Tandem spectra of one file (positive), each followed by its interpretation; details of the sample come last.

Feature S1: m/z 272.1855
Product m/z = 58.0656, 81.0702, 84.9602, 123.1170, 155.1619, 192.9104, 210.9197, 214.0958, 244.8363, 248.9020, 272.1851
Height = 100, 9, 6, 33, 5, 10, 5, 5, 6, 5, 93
Likely formula C14H25NO4 ([M+H]+, ion C14H26NO4+). (p = 0.97). It comes off at 2.2 min.
Peak assignments: 58.0656 C3H8N+; 81.0702 C6H9+; 123.1170 C9H15+; 272.1851 C14H26NO4+ (precursor)
Possible structures for C14H25NO4 [M+H]+ (probability): COC(=O)CCC(=O)OC1CC(C)(C)NC(C)(C)C1 30%; CC1(C)CC(OC(=O)CCCC(=O)O)CC(C)(C)N1 28%; CC(CC(=O)OC1CC(C)(C)NC(C)(C)C1)C(=O)O 4%; not listed 38%

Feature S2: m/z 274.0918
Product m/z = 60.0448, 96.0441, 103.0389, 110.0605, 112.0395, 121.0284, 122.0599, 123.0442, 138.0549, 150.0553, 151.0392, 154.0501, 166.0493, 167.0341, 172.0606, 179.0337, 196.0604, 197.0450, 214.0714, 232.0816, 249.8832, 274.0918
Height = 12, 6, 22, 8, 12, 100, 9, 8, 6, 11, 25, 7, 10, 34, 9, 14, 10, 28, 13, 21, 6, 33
Ion formula C11H16NO7+; adduct and structure open. Likely class: Organooxygen compounds. (p = 1.00). It comes off at 0.2 min.
Peak assignments: 60.0448 C2H6NO+; 96.0441 C5H6NO+; 103.0389 C4H7O3+; 110.0605 C6H8NO+; 112.0395 C5H6NO2+; 121.0284 C7H5O2+; 122.0599 C7H8NO+; 123.0442 C7H7O2+; 138.0549 C7H8NO2+; 150.0553 C8H8NO2+; 151.0392 C8H7O3+; 154.0501 C7H8NO3+; 166.0493 C8H8NO3+; 167.0341 C8H7O4+; 172.0606 C7H10NO4+; 179.0337 C9H7O4+ (loss of C2H9NO3); 196.0604 C9H10NO4+ (loss of C2H6O3); 197.0450 C9H9O5+ (loss of C2H7NO2); 214.0714 C9H12NO5+ (loss of C2H4O2); 232.0816 C9H14NO6+ (loss of C2H2O); 274.0918 C11H16NO7+ (precursor)

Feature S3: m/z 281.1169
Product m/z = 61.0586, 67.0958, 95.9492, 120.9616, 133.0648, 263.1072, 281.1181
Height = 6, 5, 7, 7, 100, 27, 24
Ion formula C18H17O3+; adduct and structure open. (p = 1.00). It comes off at 1.6 min.
Peak assignments: 133.0648 C9H9O+; 263.1072 C18H15O2+ (loss of H2O); 281.1181 C18H17O3+ (precursor)

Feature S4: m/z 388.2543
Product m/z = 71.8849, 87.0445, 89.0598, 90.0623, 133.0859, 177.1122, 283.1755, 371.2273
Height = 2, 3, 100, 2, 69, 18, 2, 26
Best structure, with high confidence: Octaethylene glycol, OCCOCCOCCOCCOCCOCCOCCOCCO (C16H34O9, [M+NH4]+). Likely class: Organooxygen compounds. (p = 0.91). It comes off at 2.5 min.
Peak assignments: 89.0598 C4H9O2+ (piece *CCOCCO); 133.0859 C6H13O3+ (piece *CCOCCOCCO); 177.1122 C8H17O4+ (piece *CCOCCOCCOCCO); 371.2273 C16H35O9+ (loss of NH3)
Possible structures for C16H34O9 [M+NH4]+ (probability): Octaethylene glycol, OCCOCCOCCOCCOCCOCCOCCOCCO 91%; not listed 9%

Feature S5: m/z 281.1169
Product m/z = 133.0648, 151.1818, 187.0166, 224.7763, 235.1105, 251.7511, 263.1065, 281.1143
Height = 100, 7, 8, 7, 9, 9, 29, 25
Ion formula C18H17O3+; adduct and structure open. (p = 1.00). It comes off at 2.2 min.
Peak assignments: 133.0648 C9H9O+; 263.1065 C18H15O2+ (loss of H2O); 281.1143 C18H17O3+ (precursor)
Possible structures for C18H18O4 [M+H-H2O]+ (probability): Enterolactone, O=C1OCC(Cc2cccc(O)c2)C1Cc1cccc(O)c1 30%; not listed 70%

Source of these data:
Instrument: Q Exactive
Study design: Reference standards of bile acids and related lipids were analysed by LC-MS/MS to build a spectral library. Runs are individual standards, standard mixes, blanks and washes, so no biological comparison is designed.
Sample metadata: method: C18 reverse phase, positive ESI, Q Exactive; run type: standard
Dataset: ONR Primary Bile acids
